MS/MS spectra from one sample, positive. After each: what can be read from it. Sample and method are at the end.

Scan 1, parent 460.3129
large (> 20 %): 86.0963 [C5H12N+],460.3124 [precursor],84.0807 [C5H10N+],129.1021 [C6H13N2O+],173.1283 [C8H17N2O2+],72.0807 [C4H10N+] | small (≤ 20 %): 147.1126 [C6H15N2O2+],70.0651 [C4H8N+],130.0862 [C6H12NO2+],201.1232,260.1966 [C12H26N3O3+],87.0552,84.0443 [C4H6NO+],60.0445
Annotation: Level 3: related to the [M+H]+ ion of isoleucylisoleucyllysine, CCC(C)C(N)C(=O)NC(C(=O)NC(CCCCN)C(=O)O)C(C)CC, with +C3H5NO2 (+87.0320 Da). (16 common, 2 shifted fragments) That gives C21H41N5O6 ([M+H]+). The scaffold is a hypothesis. Eluted at 3.3 min.

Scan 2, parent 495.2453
large (> 20 %): 120.0806 [C8H10N+],207.1125 [C11H15N2O2+],86.0963 [C5H12N+],243.1333 [C11H19N2O4+],72.0807 [C4H10N+],235.1071 [C12H15N2O3+],84.0443 [C4H6NO+] | small (≤ 20 %): 87.0552 [C3H7N2O+],132.1017 [C6H14NO2+],144.0807 [C10H10N+],162.0910 [C10H12NO+],70.0650 [C4H8N+],197.1278 [C10H17N2O2+],219.1487 [C13H19N2O+]
Annotation: Ion C23H35N4O8+, likely [M+H]+ of C23H34N4O8; structure open. Likely class: Polypeptides. (p = 0.99). Eluted at 4.3 min.
Possible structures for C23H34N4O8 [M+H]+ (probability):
  CC(C)CC(NC(=O)C(CCC(=O)O)NC(=O)C(Cc1ccccc1)NC(=O)C(N)CO)C(=O)O (in silico) 0.12
  CCC(C)C(NC(=O)C(CCC(=O)O)NC(=O)C(Cc1ccccc1)NC(=O)C(N)CO)C(=O)O (in silico) 0.05
  not listed 0.83

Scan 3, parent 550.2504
large (> 20 %): 70.0651 [C4H8N+],187.1076 [C8H15N2O3+],120.0807 [C8H10N+],235.1073 [C12H15N2O3+],84.0807 [C5H10N+] | small (≤ 20 %): 84.0443 [C4H6NO+],129.1021 [C6H13N2O+],86.0963 [C5H12N+],102.0548 [C4H8NO2+],263.1020 [C13H15N2O4+],74.0599 [C3H8NO+],60.0445 [C2H6NO+],101.0709 [C4H9N2O+],110.0713 [C5H8N3+]
Annotation: Ion C25H36N5O9+, likely [M+H]+ of C25H35N5O9; structure open. Likely class: Polypeptides. (p = 0.91). Eluted at 3.6 min.
Possible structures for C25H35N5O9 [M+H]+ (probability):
  CC(NC(=O)C1CCCN1C(=O)C(NC(=O)C(Cc1ccccc1)NC(=O)C(N)CC(=O)O)C(C)O)C(=O)O (in silico) 0.19
  not listed 0.81

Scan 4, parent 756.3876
large (> 20 %): 86.0963 [C5H12N+],110.0712 [C5H8N3+],156.0767 [C6H10N3O2+],756.3869 [precursor],70.0651 [C4H8N+] | small (≤ 20 %): 269.1606 [C12H21N4O3+],84.0439 [C4H6NO+],60.0445 [C2H6NO+],173.1284 [C8H17N2O2+],83.0603 [C4H7N2+],72.0807 [C4H10N+],102.0548 [C4H8NO2+],84.0805 [C5H10N+],217.0813 [C8H13N2O5+]
Annotation: Ion C32H54N9O12+, likely [M+H]+ of C32H53N9O12; structure open. Likely class: Polypeptides. (p = 0.93). Eluted at 3.5 min.

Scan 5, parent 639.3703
large (> 20 %): 70.0651 [C4H8N+],342.1651 [C15H24N3O6+],86.0963 [C5H12N+],245.1128 [C10H17N2O5+] | small (≤ 20 %): 413.2021 [C18H29N4O7+],199.1801 [C11H23N2O+],141.1021 [C7H13N2O+],169.0969 [C8H13N2O2+],98.0599 [C5H8NO+],227.1745 [C12H23N2O2+],639.3730 [precursor],126.0549
Annotation: Ion C30H51N6O9+, likely [M+H]+ of C30H50N6O9; structure open. (p = 0.98). Eluted at 3.8 min.
Possible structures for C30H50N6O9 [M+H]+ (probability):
  CCC(C)C(N)C(=O)NC(C(=O)NC(C)C(=O)N1CCCC1C(=O)N1CCCC1C(=O)NC(CCC(=O)O)C(=O)O)C(C)CC (in silico) 0.08
  CCC(C)C(N)C(=O)NC(CC(C)C)C(=O)NC(C)C(=O)N1CCCC1C(=O)N1CCCC1C(=O)NC(CCC(=O)O)C(=O)O (in silico) 0.03
  not listed 0.89

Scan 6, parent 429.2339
large (> 20 %): 70.0651 [C4H8N+],215.1387 [C10H19N2O3+],72.0807 [C4H10N+] | small (≤ 20 %): 86.0964 [C5H12N+],187.1075 [C8H15N2O3+],84.0807 [C5H10N+]
Annotation: Ion C19H33N4O7+, likely [M+H]+ of C19H32N4O7; structure open. Likely class: Polypeptides. (p = 0.99). Eluted at 3.4 min.
Possible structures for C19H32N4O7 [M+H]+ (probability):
  CC(C)C(N)C(=O)NC(CC(=O)O)C(=O)N1CCCC1C(=O)NC(C(=O)O)C(C)C (in silico) 0.22
  not listed 0.78

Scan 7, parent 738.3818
large (> 20 %): 120.0807 [C8H10N+],70.0651 [C4H8N+],86.0963 [C5H12N+],263.1385 [C14H19N2O3+],233.1644 [C14H21N2O+],261.1594 [C15H21N2O2+] | small (≤ 20 %): 84.0443 [C4H6NO+],458.2390,476.2482 [C23H34N5O6+],101.0710 [C4H9N2O+],105.0658 [C3H9N2O2+],60.0444 [C2H6NO+],181.0966 [C9H13N2O2+],216.0980
Annotation: Ion C37H52N7O9+, likely [M+H]+ of C37H51N7O9; structure open. (p = 0.98). Eluted at 4.4 min.
Possible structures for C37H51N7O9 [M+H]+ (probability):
  CC(C)CC(NC(=O)C(N)Cc1ccccc1)C(=O)NC(CO)C(=O)NC(CCC(N)=O)C(=O)N1CCCC1C(=O)NC(Cc1ccccc1)C(=O)O (in silico) 0.11
  not listed 0.89

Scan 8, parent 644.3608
large (> 20 %): 70.0651 [C4H8N+],229.1543 [C11H21N2O3+],398.2025,285.1187,86.0963 [C5H12N+],74.0599 [C3H8NO+] | small (≤ 20 %): 202.0820 [C7H12N3O4+],303.1295 [C11H19N4O6+],267.1084 [C11H15N4O4+],416.2120,56.0496 [C3H6N+],87.0552 [C3H7N2O+],185.0555 [C7H9N2O4+],268.0922 [C11H14N3O5+]
Annotation: Ion C28H50N7O10+, likely [M+H]+ of C28H49N7O10; structure open. (p = 0.98). Eluted at 4.2 min.

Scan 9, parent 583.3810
large (> 20 %): 70.0651 [C4H8N+],86.0963 [C5H12N+],169.0970 [C8H13N2O2+],141.1021 [C7H13N2O+],282.1810 [C14H24N3O3+] | small (≤ 20 %): 395.2643 [C20H35N4O4+],583.3811 [precursor],183.1490 [C10H19N2O+],466.3015 [C23H40N5O5+],72.0807 [C4H10N+],211.1440 [C11H19N2O2+],367.2695,185.1283 [C9H17N2O2+],157.1329 [C8H17N2O+]
Annotation: Ion C28H51N6O7+, likely [M+H]+ of C28H50N6O7; structure open. Likely class: Polypeptides. (p = 0.99). Eluted at 4.4 min.

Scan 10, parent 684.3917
large (> 20 %): 70.0651 [C4H8N+],86.0963 [C5H12N+],684.3911 [precursor],183.1490 [C10H19N2O+] | small (≤ 20 %): 211.1438 [C11H19N2O2+],84.0443 [C4H6NO+],72.0807 [C4H10N+],101.0709 [C4H9N2O+],118.0862 [C5H12NO2+],452.2864,571.3082 [C25H43N6O9+],98.0601 [C5H8NO+],120.0807 [C8H10N+],567.3109
Annotation: Ion C31H54N7O10+, likely [M+H]+ of C31H53N7O10; structure open. (p = 0.99). Eluted at 4.2 min.

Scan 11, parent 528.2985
large (> 20 %): 70.0651 [C4H8N+],86.0963 [C5H12N+],528.3020 [precursor] | small (≤ 20 %): 200.1391,187.1074,228.1340,72.0807 [C4H10N+],415.2175 [C17H35O11+],155.0813,341.2177 [C15H33O8+],229.1557,141.1020,155.1176,127.0864
Annotation: The ion is C21H47NNaO12+. Another ion of the same compound would help confirm this. (p = 0.90). Eluted at 4.0 min.

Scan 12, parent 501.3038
large (> 20 %): 86.0963 [C5H12N+],84.0443 [C4H6NO+],101.0709 [C4H9N2O+],84.0807 [C5H10N+],72.0807 [C4H10N+],157.1334 [C8H17N2O+],70.0651 [C4H8N+] | small (≤ 20 %): 313.1865 [C14H25N4O4+],129.1021 [C6H13N2O+],200.1028 [C8H14N3O3+],118.0860 [C5H12NO2+],185.1283 [C9H17N2O2+],83.0603 [C4H7N2+],242.1500 [C11H20N3O3+]
Annotation: Ion C22H41N6O7+, likely [M+H]+ of C22H40N6O7; structure open. (p = 0.93). Eluted at 3.6 min.
Possible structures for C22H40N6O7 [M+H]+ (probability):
  CCC(C)C(NC(=O)C(C)N)C(=O)NC(CCC(N)=O)C(=O)NC(C)C(=O)NC(C(=O)O)C(C)C 0.16
  CC(C)CC(NC(=O)C(C)N)C(=O)NC(CCC(N)=O)C(=O)NC(C)C(=O)NC(C(=O)O)C(C)C (in silico) 0.06
  not listed 0.78

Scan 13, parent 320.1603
large (> 20 %): 70.0651 [C4H8N+],127.0865 [C6H11N2O+],155.0814 [C7H11N2O2+] | small (≤ 20 %): 86.0963 [C5H12N+],263.1387 [C14H19N2O3+ (C2H3NO lost)],320.1600 [precursor],72.0807 [C4H10N+],159.1126 [C7H15N2O2+],120.0808,160.1164,60.0445
Annotation: The ion is C16H22N3O4+. (p = 1.00). Eluted at 3.6 min.

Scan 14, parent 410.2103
large (> 20 %): 217.1365 [C10H21N2OS+],172.1152 [C9H18NS+],86.0963 [C5H12N+],104.0527 [C4H10NS+],245.1314,56.0496 [C3H6N+] | small (≤ 20 %): 61.0107 [C2H5S+],71.0855 [C5H11+],120.0806 [C8H10N+],124.1119 [C8H14N+],279.1695 [C15H23N2O3+],166.0859 [C9H12NO2+],69.0698 [C5H9+],98.0962
Annotation: Ion C20H32N3O4S+, likely [M+H]+ of C20H31N3O4S; structure open. Likely class: Polypeptides. (p = 0.99). Eluted at 4.4 min.
Possible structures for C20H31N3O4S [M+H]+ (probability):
  Met-Ile-Phe, CCC(C)C(NC(=O)C(N)CCSC)C(=O)NC(Cc1ccccc1)C(=O)O 0.45
  Met-Leu-Phe acetate salt, CSCCC(N)C(=O)NC(CC(C)C)C(=O)NC(Cc1ccccc1)C(=O)O 0.20
  not listed 0.35

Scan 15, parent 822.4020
large (> 20 %): 70.0651 [C4H8N+],169.0969 [C8H13N2O2+],141.1021 [C7H13N2O+],120.0806 [C8H10N+] | small (≤ 20 %): 544.2756,86.0963 [C5H12N+],279.1336 [C14H19N2O4+],268.1648 [C13H22N3O3+],72.0806 [C4H10N+],249.1229 [C13H17N2O3+],445.2084 [C22H29N4O6+],427.1971,84.0443 [C4H6NO+],277.1176 [C14H17N2O4+]
Annotation: Ion C41H56N7O11+, likely [M+H]+ of C41H55N7O11; structure open. (p = 0.95). Eluted at 4.4 min.

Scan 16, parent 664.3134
large (> 20 %): 86.0963 [C5H12N+],70.0651 [C4H8N+],72.0806 [C4H10N+] | small (≤ 20 %): 104.0527 [C4H10NS+],186.1235 [C8H16N3O2+],515.2639 [C22H39N6O6S+],143.1176 [C7H15N2O+],214.1184 [C9H16N3O3+],136.0756 [C8H10NO+],56.0496 [C3H6N+],87.0551 [C3H7N2O+],120.0804 [C8H10N+],69.0699 [C5H9+],189.0691
Annotation: Ion C27H50N7O8S2+, likely [M+H]+ of C27H49N7O8S2; structure open. Likely class: Carboxylic acids and derivatives. (p = 0.90). Eluted at 4.3 min.
Possible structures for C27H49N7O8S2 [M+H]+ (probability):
  CCC(C)C(NC(=O)CNC(=O)C(N)CCSC)C(=O)NC(CC(N)=O)C(=O)NC(C(=O)NC(CCSC)C(=O)O)C(C)C (in silico) 0.12
  not listed 0.88

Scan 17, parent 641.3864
large (> 20 %): 70.0651 [C4H8N+],415.2178 [C18H31N4O7+],86.0963 [C5H12N+],155.0813 [C7H11N2O2+] | small (≤ 20 %): 284.1235 [C12H18N3O5+],127.0865 [C6H11N2O+],243.1333 [C11H19N2O4+],102.0549 [C4H8NO2+],187.0712 [C7H11N2O4+],84.0442 [C4H6NO+],302.1341 [C12H20N3O6+],132.1018 [C6H14NO2+],197.1284 [C10H17N2O2+],159.0763
Annotation: Ion C30H53N6O9+, likely [M+H]+ of C30H52N6O9; structure open. (p = 0.93). Eluted at 4.3 min.

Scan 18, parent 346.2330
large (> 20 %): 173.1283 [C8H17N2O2+],72.0807 [C4H10N+],86.0963 [C5H12N+],146.1174 [C7H16NO2+],201.1230 [C9H17N2O3+],74.0599 [C3H8NO+],101.0709 [C4H9N2O+],128.1069 [C7H14NO+],187.1438 [C9H19N2O2+] | small (≤ 20 %): 247.1645 [C11H23N2O4+ (C5H9NO lost)],56.0496 [C3H6N+],215.1389 [C10H19N2O3+],84.0441 [C4H6NO+],55.0544 [C4H7+]
Annotation: Ion C16H32N3O5+, likely [M+H]+ of C16H31N3O5; structure open. Likely class: Polypeptides. (p = 0.99). Eluted at 4.3 min.

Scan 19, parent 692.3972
large (> 20 %): 70.0651 [C4H8N+],86.0963 [C5H12N+],692.3979 [precursor],84.0807 [C5H10N+] | small (≤ 20 %): 120.0808 [C8H10N+],129.1021 [C6H13N2O+],181.0969 [C9H13N2O2+],147.1126 [C6H15N2O2+],72.0808 [C4H10N+],207.1126 [C11H15N2O2+],171.1124 [C8H15N2O2+],458.2954 [C21H40N5O6+],130.0862 [C6H12NO2+],110.0711 [C5H8N3+]
Annotation: Ion C33H54N7O9+, likely [M+H]+ of C33H53N7O9; structure open. (p = 0.94). Eluted at 3.8 min.
Possible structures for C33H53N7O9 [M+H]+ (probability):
  CC(C)CC(NC(=O)C(NC(=O)C1CCCN1C(=O)C(Cc1ccccc1)NC(=O)C(N)CO)C(C)O)C(=O)NC(CCCCN)C(=O)O (in silico) 0.11
  not listed 0.89

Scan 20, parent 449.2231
large (> 20 %): 86.0963 [C5H12N+],243.1334 [C11H19N2O4+],84.0443 [C4H6NO+],116.0705 [C5H10NO2+],102.0548 [C4H8NO2+],171.0762 [C7H11N2O3+],60.0445 [C2H6NO+],70.0651 [C4H8N+],300.1185 [C12H18N3O6+],132.1018 [C6H14NO2+],197.1282 [C10H17N2O2+],98.0599 [C5H8NO+],261.1443 [C11H21N2O5+],143.0814 [C6H11N2O2+]
Annotation: Ion C18H33N4O9+, likely [M+H]+ of C18H32N4O9; structure open. (p = 0.96). Eluted at 3.3 min.
Possible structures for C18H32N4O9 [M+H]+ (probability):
  CC(C)CC(NC(=O)C(CCC(=O)O)NC(=O)C(NC(=O)C(N)CO)C(C)O)C(=O)O (in silico) 0.12
  CCC(C)C(NC(=O)C(CCC(=O)O)NC(=O)C(NC(=O)C(N)CO)C(C)O)C(=O)O (in silico) 0.03
  not listed 0.85

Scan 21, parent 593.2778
large (> 20 %): 104.0527 [C4H10NS+],72.0807 [C4H10N+],288.1371,56.0497 [C3H6N+],129.1021 [C6H13N2O+],70.0651 [C4H8N+] | small (≤ 20 %): 86.0963 [C5H12N+],61.0108 [C2H5S+],203.1212 [C9H19N2OS+],157.0970 [C7H13N2O2+],387.2050 [C17H31N4O4S+],158.0997 [C8H16NS+],120.0807 [C8H10N+],306.1485
Annotation: Ion C24H45N6O7S2+, likely [M+H]+ of C24H44N6O7S2; structure open. (p = 0.98). Eluted at 4.1 min.

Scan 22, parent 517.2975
large (> 20 %): 70.0651 [C4H8N+],86.0963 [C5H12N+],72.0807 [C4H10N+],368.1920 [C16H26N5O5+],186.0870 [C7H12N3O3+],269.1241 [C11H17N4O4+],287.1345 [C11H19N4O5+],173.1283 [C8H17N2O2+],141.0656 [C6H9N2O2+],169.0606 [C7H9N2O3+],74.0599 [C3H8NO+],84.0443 [C4H6NO+] | small (≤ 20 %): 386.2024 [C16H28N5O6+],201.1231 [C9H17N2O3+]
Annotation: Ion C22H41N6O8+, likely [M+H]+ of C22H40N6O8; structure open. (p = 0.97). Eluted at 3.7 min.

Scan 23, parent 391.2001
large (> 20 %): 127.0864 [C6H11N2O+],175.0897 [C7H15N2OS+],104.0527 [C4H10NS+],86.0963 [C5H12N+],203.0846,56.0496 [C3H6N+],189.1231 [C8H17N2O3+],82.0650 [C5H8N+],143.1177 [C7H15N2O+],61.0107 [C2H5S+] | small (≤ 20 %): 120.0806 [C8H10N+],260.1057 [C10H18N3O3S+],132.1017 [C6H14NO2+],70.0650 [C4H8N+]
Annotation: Ion C16H31N4O5S+, likely [M+H]+ of C16H30N4O5S; structure open. Likely class: Polypeptides. (p = 0.99). Eluted at 3.8 min.

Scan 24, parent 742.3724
large (> 20 %): 86.0963 [C5H12N+],110.0712 [C5H8N3+],156.0767 [C6H10N3O2+],742.3712 [precursor],131.0814 [C5H11N2O2+] | small (≤ 20 %): 159.0764 [C6H11N2O3+],269.1603 [C12H21N4O3+],60.0445 [C2H6NO+],70.0651 [C4H8N+],83.0603 [C4H7N2+],95.0603 [C5H7N2+],87.0552 [C3H7N2O+],474.2191,471.2211 [C23H35O10+]
Annotation: Ion C31H52N9O12+, likely [M+H]+ of C31H51N9O12; structure open. (p = 0.95). Eluted at 3.5 min.

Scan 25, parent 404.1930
large (> 20 %): 159.0916 [C10H11N2+],245.0917 [C13H13N2O3+],262.1183 [C13H16N3O3+],144.0807 [C10H10N+],86.0963 [C5H12N+],132.0807 [C9H10N+] | small (≤ 20 %): 70.0651 [C4H8N+],170.0597 [C11H8NO+],115.0865 [C5H11N2O+],72.0807 [C4H10N+],130.0650 [C9H8N+],187.0863 [C11H11N2O+],203.0813 [C11H11N2O2+],143.0816 [C6H11N2O2+]
Annotation: Ion C19H26N5O5+, likely [M+H]+ of C19H25N5O5; structure open. (p = 0.97). Eluted at 3.5 min.
Possible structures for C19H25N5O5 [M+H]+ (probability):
  CC(N)C(=O)NC(C)C(=O)NC(Cc1c[nH]c2ccccc12)C(=O)NCC(=O)O (in silico) 0.22
  not listed 0.78

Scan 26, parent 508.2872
large (> 20 %): 110.0712 [C5H8N3+],70.0651 [C4H8N+],324.1660 [C14H22N5O4+],86.0963 [C5H12N+],508.2872 [precursor],235.1189 [C11H15N4O2+],227.1135 [C9H15N4O3+] | small (≤ 20 %): 166.0611 [C7H8N3O2+],84.0807 [C5H10N+],129.1022 [C6H13N2O+],207.1240 [C10H15N4O+],209.1033 [C9H13N4O2+],72.0807 [C4H10N+],157.1334 [C8H17N2O+]
Annotation: Ion C23H38N7O6+, likely [M+H]+ of C23H37N7O6; structure open. (p = 0.91). Eluted at 3.2 min.
Possible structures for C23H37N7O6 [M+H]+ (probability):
  CC(C)CC(NC(=O)C(C)N)C(=O)N1CCCC1C(=O)NC(Cc1c[nH]cn1)C(=O)NC(C)C(=O)O 0.28
  CCC(C)C(NC(=O)C(C)N)C(=O)N1CCCC1C(=O)NC(Cc1cnc[nH]1)C(=O)NC(C)C(=O)O (in silico) 0.08
  not listed 0.64

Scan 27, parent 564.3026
large (> 20 %): 86.0963 [C5H12N+],120.0807 [C8H10N+],70.0651 [C4H8N+],72.0807 [C4H10N+] | small (≤ 20 %): 171.1127 [C8H15N2O2+],143.1179 [C7H15N2O+],277.1174 [C14H17N2O4+],330.2008,229.1171,155.0811 [C7H11N2O2+],166.0858 [C9H12NO2+],284.1967 [C14H26N3O3+],102.0552 [C4H8NO2+],399.2244 [C18H31N4O6+]
Annotation: Ion C27H42N5O8+, likely [M+H]+ of C27H41N5O8; structure open. (p = 0.94). Eluted at 4.4 min.

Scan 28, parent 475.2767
large (> 20 %): 86.0963 [C5H12N+],249.1077 [C9H17N2O6+] | small (≤ 20 %): 74.0599 [C3H8NO+],148.0602 [C5H10NO4+],199.1803 [C11H23N2O+],72.0807 [C4H10N+],227.1750 [C12H23N2O2+],84.0443 [C4H6NO+],70.0651 [C4H8N+],457.2654 [C21H37N4O7+ (H2O lost)],231.0972 [C9H15N2O5+],130.0498 [C5H8NO3+],102.0548 [C4H8NO2+],328.2230 [C16H30N3O4+]
Annotation: Ion C21H39N4O8+, likely [M+H]+ of C21H38N4O8; structure open. (p = 1.00). Eluted at 3.5 min.
Possible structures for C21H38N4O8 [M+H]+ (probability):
  CCC(C)C(N)C(=O)NC(CC(C)C)C(=O)NC(C(=O)NC(CCC(=O)O)C(=O)O)C(C)O 0.14
  CCC(C)C(N)C(=O)NC(C(=O)NC(C(=O)NC(CCC(=O)O)C(=O)O)C(C)O)C(C)CC (in silico) 0.08
  CCC(C)C(NC(=O)C(N)CC(C)C)C(=O)NC(C(=O)NC(CCC(=O)O)C(=O)O)C(C)O (in silico) 0.03
  not listed 0.75

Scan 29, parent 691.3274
large (> 20 %): 70.0651 [C4H8N+],326.2067 [C16H28N3O4+],136.0756 [C8H10NO+],229.1543 [C11H21N2O3+],86.0963 [C5H12N+] | small (≤ 20 %): 463.1815 [C21H27N4O8+],98.0600 [C5H8NO+],72.0807 [C4H10N+],110.0709 [C5H8N3+],126.0547 [C6H8NO2+],119.0489 [C8H7O+],60.0446 [C2H6NO+],120.0806,84.0443
Annotation: Ion C32H47N6O11+, likely [M+H]+ of C32H46N6O11; structure open. Likely class: Polypeptides. (p = 0.91). Eluted at 4.1 min.

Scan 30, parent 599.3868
large (> 20 %): 70.0651 [C4H8N+],599.3868 [precursor],225.1706 [C11H21N4O+],112.0868 [C5H10N3+] | small (≤ 20 %): 86.0963 [C5H12N+],229.1539 [C11H21N2O3+],183.1493 [C10H19N2O+],84.0807 [C5H10N+],84.0443 [C4H6NO+],157.1082 [C6H13N4O+],60.0557,110.0711,140.0819,115.0864
Annotation: The ion is C27H51N8O7+. (p = 0.93). Eluted at 3.8 min.

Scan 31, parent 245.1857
large (> 20 %): 86.0963 [C5H12N+],132.1018 [C6H14NO2+] | small (≤ 20 %): 72.0807 [C4H10N+],69.0699 [C5H9+],245.1855 [precursor]
Annotation: [M+H]+ of C12H24N2O3: Leucylleucine, CC(C)CC(N)C(=O)NC(CC(C)C)C(=O)O, or an isomer much like it. Likely class: Carboxylic acids and derivatives. (p = 0.93). Eluted at 4.0 min.

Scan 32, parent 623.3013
large (> 20 %): 70.0651 [C4H8N+],120.0807 [C8H10N+],318.1654 [C13H24N3O6+] | small (≤ 20 %): 171.1126 [C8H15N2O2+],199.1076 [C9H15N2O3+],86.0963 [C5H12N+],74.0599 [C3H8NO+],84.0807 [C5H10N+],465.2328 [C22H33N4O7+],185.0919 [C8H13N2O3+],221.1125 [C8H17N2O5+],300.1556 [C13H22N3O5+],72.0807 [C4H10N+],84.0442 [C4H6NO+]
Annotation: Ion C28H43N6O10+, likely [M+H]+ of C28H42N6O10; structure open. (p = 0.99). Eluted at 3.7 min.

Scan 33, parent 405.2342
large (> 20 %): 72.0807 [C4H10N+],173.1284 [C8H17N2O2+],86.0963 [C5H12N+],201.1232 [C9H17N2O3+],70.0651 [C4H8N+],159.0914 [C10H11N2+],205.1182 [C8H17N2O4+] | small (≤ 20 %): 110.0713 [C5H8N3+],60.0445 [C2H6NO+],132.0808 [C9H10N+],300.1919 [C14H26N3O4+],160.0951,84.0443 [C4H6NO+],55.0545 [C4H7+]
Annotation: Ion C17H33N4O7+, likely [M+H]+ of C17H32N4O7; structure open. (p = 0.93). Eluted at 3.4 min.
Possible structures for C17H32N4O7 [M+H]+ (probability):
  CC(C)CC(NC(=O)C(N)CO)C(=O)NC(C(=O)NC(CO)C(=O)O)C(C)C (in silico) 0.11
  not listed 0.89

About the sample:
Species: Mus musculus
Acquired on: Q Exactive
Study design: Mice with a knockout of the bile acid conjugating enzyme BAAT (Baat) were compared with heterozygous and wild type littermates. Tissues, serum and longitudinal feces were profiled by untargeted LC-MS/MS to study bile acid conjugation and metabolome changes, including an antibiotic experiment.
This injection: extract: 70% methanol; material: duodenum; genotype: wild type
Title: BAAT knockout mouse metabolome
Accession: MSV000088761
